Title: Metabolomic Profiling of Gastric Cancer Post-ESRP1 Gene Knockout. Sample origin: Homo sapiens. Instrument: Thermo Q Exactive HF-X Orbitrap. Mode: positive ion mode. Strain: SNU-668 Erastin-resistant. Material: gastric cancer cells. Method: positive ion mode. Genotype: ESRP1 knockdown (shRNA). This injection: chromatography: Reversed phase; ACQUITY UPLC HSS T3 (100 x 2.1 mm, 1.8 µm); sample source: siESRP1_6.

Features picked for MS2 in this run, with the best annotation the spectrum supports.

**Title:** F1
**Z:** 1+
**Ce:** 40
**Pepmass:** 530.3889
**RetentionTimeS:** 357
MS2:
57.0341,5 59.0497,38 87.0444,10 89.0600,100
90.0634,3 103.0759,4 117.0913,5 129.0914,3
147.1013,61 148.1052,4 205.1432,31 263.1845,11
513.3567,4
Ion C25H56NO10+, likely [M+NH4]+ of C25H52O10; structure open. Confidence 0.97.
Annotated peaks: m/z 57.0341 C3H5O+; m/z 59.0497 C3H7O+; m/z 87.0444 C4H7O2+; m/z 89.0600 C4H9O2+; m/z 103.0759 C5H11O2+; m/z 117.0913 C6H13O2+; m/z 147.1013 C7H15O3+; m/z 205.1432 C10H21O4+
Ranked candidates for C25H52O10 [M+NH4]+: 8% CC(CO)OCC(C)OCC(C)OCC(C)OCC(C)OCC(C)OCC(C)OCCOCCO (in silico); 3% COCC(O)COC(C)COC(C)COC(C)COC(C)COC(C)COC(C)COC(C)CO; 89% none of these

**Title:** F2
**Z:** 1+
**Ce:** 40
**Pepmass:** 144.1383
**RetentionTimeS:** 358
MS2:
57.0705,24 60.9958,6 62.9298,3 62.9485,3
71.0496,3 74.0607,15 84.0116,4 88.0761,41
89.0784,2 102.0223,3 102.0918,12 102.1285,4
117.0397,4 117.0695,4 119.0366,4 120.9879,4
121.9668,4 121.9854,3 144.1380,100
Ion C8H18NO+, likely [M+H]+ of C8H17NO; structure open. Confidence 0.99.
Annotated peaks: m/z 57.0705 C4H9+; m/z 71.0496 C4H7O+; m/z 74.0607 C3H8NO+; m/z 88.0761 C4H10NO+; m/z 102.0918 C5H12NO+; m/z 102.1285 C6H16N+; m/z 144.1380 precursor
Ranked candidates for C8H17NO [M+H]+: 45% Octanamide, CCCCCCCC(N)=O; 55% none of these

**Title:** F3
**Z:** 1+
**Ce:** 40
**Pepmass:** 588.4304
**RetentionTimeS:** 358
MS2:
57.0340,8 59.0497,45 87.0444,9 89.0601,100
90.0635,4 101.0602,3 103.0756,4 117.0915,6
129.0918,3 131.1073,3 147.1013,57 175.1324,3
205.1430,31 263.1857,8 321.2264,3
Ion C28H62NO11+, likely [M+NH4]+ of C28H58O11; structure open. Confidence 0.92.
Annotated peaks: m/z 57.0340 C3H5O+; m/z 59.0497 C3H7O+; m/z 87.0444 C4H7O2+; m/z 89.0601 C4H9O2+; m/z 103.0756 C5H11O2+; m/z 117.0915 C6H13O2+; m/z 147.1013 C7H15O3+; m/z 205.1430 C10H21O4+; m/z 263.1857 C13H27O5+
Ranked candidates for C28H58O11 [M+NH4]+: 19% CC(CO)OCC(C)OCC(C)OCC(C)OCC(C)OCC(C)OCC(C)OCC(C)OCCOCCO (in silico); 3% CC(O)COC(C)COC(C)COC(C)COC(C)COC(C)COC(C)COC(C)COCCOCCO (in silico); 78% none of these

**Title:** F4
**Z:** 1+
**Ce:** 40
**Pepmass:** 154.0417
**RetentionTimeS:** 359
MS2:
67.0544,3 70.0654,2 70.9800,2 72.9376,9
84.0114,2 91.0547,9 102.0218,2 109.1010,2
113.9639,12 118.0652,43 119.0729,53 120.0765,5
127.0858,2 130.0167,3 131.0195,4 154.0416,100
The ion is C8H9ClN+. Possibly formed in the source. Confidence 0.97.
Annotated peaks: m/z 67.0544 C5H7+; m/z 91.0547 C7H7+; m/z 118.0652 C8H8N+; m/z 119.0729 C8H9N+•; m/z 154.0416 precursor

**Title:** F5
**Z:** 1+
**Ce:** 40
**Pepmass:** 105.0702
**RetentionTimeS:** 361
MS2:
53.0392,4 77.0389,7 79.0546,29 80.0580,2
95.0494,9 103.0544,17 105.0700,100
The ion is C8H9+. Confidence 1.00.
Annotated peaks: m/z 53.0392 C4H5+; m/z 77.0389 C6H5+; m/z 79.0546 C6H7+; m/z 105.0700 precursor

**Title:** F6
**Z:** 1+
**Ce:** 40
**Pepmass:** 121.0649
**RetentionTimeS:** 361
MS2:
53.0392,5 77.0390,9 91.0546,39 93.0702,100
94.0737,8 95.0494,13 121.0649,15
The ion is C8H9O+. Likely class: Benzene and substituted derivatives. Confidence 1.00.
Annotated peaks: m/z 53.0392 C4H5+; m/z 77.0390 C6H5+; m/z 91.0546 C7H7+; m/z 93.0702 C7H9+; m/z 95.0494 C6H7O+; m/z 121.0649 precursor

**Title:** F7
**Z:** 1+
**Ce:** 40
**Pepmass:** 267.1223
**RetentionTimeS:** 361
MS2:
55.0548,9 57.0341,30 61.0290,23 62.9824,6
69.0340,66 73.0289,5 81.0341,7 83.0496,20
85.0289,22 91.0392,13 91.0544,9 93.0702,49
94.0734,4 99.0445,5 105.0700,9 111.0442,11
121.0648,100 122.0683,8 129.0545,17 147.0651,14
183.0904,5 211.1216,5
The ion is C14H19O5+. Confidence 1.00.
Annotated peaks: m/z 55.0548 C4H7+; m/z 57.0341 C3H5O+; m/z 61.0290 C2H5O2+; m/z 69.0340 C4H5O+; m/z 73.0289 C3H5O2+; m/z 81.0341 C5H5O+; m/z 83.0496 C5H7O+; m/z 85.0289 C4H5O2+; m/z 91.0392 C3H7O3+; m/z 91.0544 C7H7+; m/z 93.0702 C7H9+; m/z 99.0445 C5H7O2+; m/z 105.0700 C8H9+; m/z 111.0442 C6H7O2+; m/z 121.0648 C8H9O+; m/z 129.0545 C6H9O3+; m/z 147.0651 C6H11O4+
Ranked candidates for C14H20O6 [M+H-H2O]+: 6% Cc1ccc(C2OC(CO)C(O)C(C(O)CO)O2)cc1; 6% Cc1ccc(C2OCC(O)C(C(O)C(O)CO)O2)cc1; 88% none of these

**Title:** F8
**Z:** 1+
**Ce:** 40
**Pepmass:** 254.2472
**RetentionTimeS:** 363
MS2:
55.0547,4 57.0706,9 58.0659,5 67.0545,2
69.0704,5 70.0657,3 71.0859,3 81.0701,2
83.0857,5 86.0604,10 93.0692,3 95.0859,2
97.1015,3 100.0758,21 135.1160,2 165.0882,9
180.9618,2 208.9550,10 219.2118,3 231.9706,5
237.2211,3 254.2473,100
The ion is C16H32NO+. Possibly formed in the source. Confidence 0.98.
Annotated peaks: m/z 55.0547 C4H7+; m/z 57.0706 C4H9+; m/z 58.0659 C3H8N+; m/z 67.0545 C5H7+; m/z 69.0704 C5H9+; m/z 70.0657 C4H8N+; m/z 71.0859 C5H11+; m/z 81.0701 C6H9+; m/z 83.0857 C6H11+; m/z 86.0604 C4H8NO+; m/z 93.0692 C7H9+; m/z 95.0859 C7H11+; m/z 97.1015 C7H13+; m/z 100.0758 C5H10NO+; m/z 135.1160 C10H15+; m/z 219.2118 C16H27+; m/z 237.2211 C16H29O+; m/z 254.2473 precursor

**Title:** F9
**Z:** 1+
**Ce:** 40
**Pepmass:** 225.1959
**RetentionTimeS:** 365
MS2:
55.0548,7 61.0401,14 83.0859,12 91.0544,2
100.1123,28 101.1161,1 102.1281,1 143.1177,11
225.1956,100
C13H24N2O, seen as [M+H]+. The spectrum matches Dicyclohexylurea, O=C(NC1CCCCC1)NC1CCCCC1 (MSI level 2). Stereochemistry is not determined.
Annotated peaks: m/z 55.0548 C4H7+; m/z 83.0859 C6H11+ (*C1CCCCC1); m/z 100.1123 C6H14N+ (*NC1CCCCC1); m/z 143.1177 C7H15N2O+ (*NC(=O)NC1CCCCC1); m/z 225.1956 precursor

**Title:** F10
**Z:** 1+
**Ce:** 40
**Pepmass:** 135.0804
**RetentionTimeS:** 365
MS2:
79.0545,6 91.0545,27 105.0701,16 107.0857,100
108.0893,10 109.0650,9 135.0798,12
The ion is C9H11O+. Likely class: Benzene and substituted derivatives. Possibly formed in the source. Confidence 1.00.
Annotated peaks: m/z 79.0545 C6H7+; m/z 91.0545 C7H7+; m/z 105.0701 C8H9+; m/z 107.0857 C8H11+; m/z 109.0650 C7H9O+; m/z 135.0798 precursor

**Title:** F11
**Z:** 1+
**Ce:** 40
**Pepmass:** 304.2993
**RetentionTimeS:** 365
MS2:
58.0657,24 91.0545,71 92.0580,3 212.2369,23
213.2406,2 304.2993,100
The ion is C21H38N+. Confidence 1.00.
Annotated peaks: m/z 58.0657 C3H8N+; m/z 91.0545 C7H7+; m/z 212.2369 C14H30N+; m/z 304.2993 precursor

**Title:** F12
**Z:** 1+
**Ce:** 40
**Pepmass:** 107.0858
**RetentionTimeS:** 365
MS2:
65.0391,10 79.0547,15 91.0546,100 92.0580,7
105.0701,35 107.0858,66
The ion is C8H11+. Confidence 1.00.
Annotated peaks: m/z 65.0391 C5H5+; m/z 79.0547 C6H7+; m/z 91.0546 C7H7+; m/z 107.0858 precursor
Ranked candidates for C8H12O [M+H-H2O]+: 7% 2,5-dimethylcyclohexa-2,4-dien-1-ol, CC1=CC=C(C)C(O)C1; 6% 1,5-dimethylcyclohexa-2,4-dien-1-ol, CC1=CC=CC(C)(O)C1; 5% 1,4-dimethylcyclohexa-2,4-dien-1-ol, CC1=CCC(C)(O)C=C1; 82% none of these

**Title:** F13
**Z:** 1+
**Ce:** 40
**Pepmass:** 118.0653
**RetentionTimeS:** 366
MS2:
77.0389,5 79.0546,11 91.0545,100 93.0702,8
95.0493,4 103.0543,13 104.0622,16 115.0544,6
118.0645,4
The ion is C8H8N+. Confidence 0.99.
Annotated peaks: m/z 77.0389 C6H5+; m/z 79.0546 C6H7+; m/z 91.0545 C7H7+

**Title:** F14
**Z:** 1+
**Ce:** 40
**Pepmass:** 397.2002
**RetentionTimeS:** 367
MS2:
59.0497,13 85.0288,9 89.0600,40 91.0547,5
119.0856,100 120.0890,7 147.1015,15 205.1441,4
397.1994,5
Ion formula probably C24H29O5+. Confidence 0.80.
Annotated peaks: m/z 59.0497 C3H7O+; m/z 85.0288 C4H5O2+; m/z 91.0547 C7H7+; m/z 119.0856 C9H11+; m/z 147.1015 C7H15O3+; m/z 397.1994 precursor

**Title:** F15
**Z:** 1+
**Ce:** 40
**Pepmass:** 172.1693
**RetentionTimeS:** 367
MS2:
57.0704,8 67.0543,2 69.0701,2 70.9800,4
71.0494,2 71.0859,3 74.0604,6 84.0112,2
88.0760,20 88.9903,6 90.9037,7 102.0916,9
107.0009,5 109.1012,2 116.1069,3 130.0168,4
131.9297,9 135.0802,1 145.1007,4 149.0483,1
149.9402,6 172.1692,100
Ion C10H22NO+, likely [M+H]+ of C10H21NO; structure open. Confidence 0.94.
Annotated peaks: m/z 57.0704 C4H9+; m/z 67.0543 C5H7+; m/z 69.0701 C5H9+; m/z 71.0494 C4H7O+; m/z 71.0859 C5H11+; m/z 74.0604 C3H8NO+; m/z 88.0760 C4H10NO+; m/z 102.0916 C5H12NO+; m/z 109.1012 C8H13+; m/z 116.1069 C6H14NO+; m/z 172.1692 precursor
Ranked candidates for C10H21NO [M+H]+: 49% Decanamide, CCCCCCCCCC(N)=O; 51% none of these

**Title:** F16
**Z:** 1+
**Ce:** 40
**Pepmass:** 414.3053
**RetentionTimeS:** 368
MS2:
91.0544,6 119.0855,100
The ion is C19H44NO8+. Another ion of the same compound would help confirm this. Confidence 0.94.
Annotated peaks: m/z 91.0544 C7H7+; m/z 119.0855 C9H11+

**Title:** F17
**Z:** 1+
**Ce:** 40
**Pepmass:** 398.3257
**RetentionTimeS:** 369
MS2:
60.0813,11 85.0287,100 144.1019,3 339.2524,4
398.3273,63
Level 3: CAR 16:1 | C23H43NO4 | [M+H]+. The chain is known only by its carbons and double bonds.
Annotated peaks: m/z 60.0813 C3H10N+; m/z 85.0287 C4H5O2+; m/z 339.2524 C20H35O4+; m/z 398.3273 precursor

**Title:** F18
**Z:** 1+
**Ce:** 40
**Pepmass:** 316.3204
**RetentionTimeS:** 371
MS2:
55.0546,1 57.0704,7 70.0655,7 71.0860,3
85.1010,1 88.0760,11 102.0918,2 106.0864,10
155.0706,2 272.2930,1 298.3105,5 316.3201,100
The ion is C19H42NO2+. Confidence 1.00.
Annotated peaks: m/z 55.0546 C4H7+; m/z 57.0704 C4H9+; m/z 71.0860 C5H11+; m/z 85.1010 C6H13+; m/z 298.3105 C19H40NO+; m/z 316.3201 precursor

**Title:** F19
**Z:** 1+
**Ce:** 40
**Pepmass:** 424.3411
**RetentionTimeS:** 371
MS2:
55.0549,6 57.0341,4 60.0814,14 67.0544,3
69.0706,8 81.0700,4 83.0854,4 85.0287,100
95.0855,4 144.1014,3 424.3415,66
The ion is C25H46NO4+. Confidence 1.00.
Annotated peaks: m/z 55.0549 C4H7+; m/z 60.0814 C3H10N+; m/z 69.0706 C5H9+; m/z 85.0287 C4H5O2+; m/z 424.3415 precursor

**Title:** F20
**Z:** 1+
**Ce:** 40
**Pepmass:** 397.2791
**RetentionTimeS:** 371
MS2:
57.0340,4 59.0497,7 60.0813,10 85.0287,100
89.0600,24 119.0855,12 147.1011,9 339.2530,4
Ion formula probably C19H41O8+. Confidence 0.76.
Annotated peaks: m/z 59.0497 C3H7O+; m/z 85.0287 C4H5O2+; m/z 89.0600 C4H9O2+; m/z 119.0855 C9H11+; m/z 147.1011 C7H15O3+
Ranked candidates for C19H40O8 [M+H]+: 7% CC(CO)OCC(C)OCC(C)OCC(C)OCC(C)OCCOCCO (in silico); 5% COCC(O)COC(C)COC(C)COC(C)COC(C)COC(C)CO; 88% none of these

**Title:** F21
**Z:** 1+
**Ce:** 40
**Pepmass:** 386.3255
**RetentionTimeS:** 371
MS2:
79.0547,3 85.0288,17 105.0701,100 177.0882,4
Precursor ion composition C22H44NO4+; no structure assigned.
Annotated peaks: m/z 85.0288 C4H5O2+; m/z 105.0701 C8H9+

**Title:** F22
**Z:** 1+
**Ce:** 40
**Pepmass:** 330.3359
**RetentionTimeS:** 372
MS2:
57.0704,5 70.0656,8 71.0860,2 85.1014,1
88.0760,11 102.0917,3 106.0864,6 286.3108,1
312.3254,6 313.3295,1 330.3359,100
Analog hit: Lauryldiethanolamine | CCCCCCCCCCCCN(CCO)CCO | [M+H]+ | delta +56.0626 | +C4H8. Likely C20H43NO2, observed as [M+H]+. Suggests C4H8 more (longer chain).
Annotated peaks: m/z 57.0704 C4H9+; m/z 70.0656 C4H8N+; m/z 71.0860 C5H11+; m/z 85.1014 C6H13+; m/z 88.0760 C4H10NO+; m/z 102.0917 C5H12NO+; m/z 106.0864 C4H12NO2+; m/z 286.3108 C18H40NO+; m/z 312.3254 C20H42NO+; m/z 330.3359 precursor

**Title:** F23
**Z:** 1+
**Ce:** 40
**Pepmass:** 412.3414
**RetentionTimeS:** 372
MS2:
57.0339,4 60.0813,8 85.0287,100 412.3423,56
CAR 17:1, C24H45NO4, [M+H]+; acylcarnitine by its class-specific fragments.
Annotated peaks: m/z 60.0813 C3H10N+; m/z 85.0287 C4H5O2+; m/z 412.3423 precursor

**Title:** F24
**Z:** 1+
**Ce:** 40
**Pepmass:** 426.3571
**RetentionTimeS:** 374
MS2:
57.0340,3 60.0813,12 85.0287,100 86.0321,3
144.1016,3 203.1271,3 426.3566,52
The ion is C25H48NO4+. Likely class: Fatty Acyls. Confidence 1.00.
Annotated peaks: m/z 60.0813 C3H10N+; m/z 85.0287 C4H5O2+; m/z 426.3566 precursor

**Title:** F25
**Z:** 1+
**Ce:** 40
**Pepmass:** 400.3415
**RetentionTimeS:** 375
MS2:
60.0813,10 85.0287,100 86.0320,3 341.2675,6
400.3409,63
The ion is C23H46NO4+. Confidence 1.00.
Annotated peaks: m/z 60.0813 C3H10N+; m/z 85.0287 C4H5O2+; m/z 400.3409 precursor
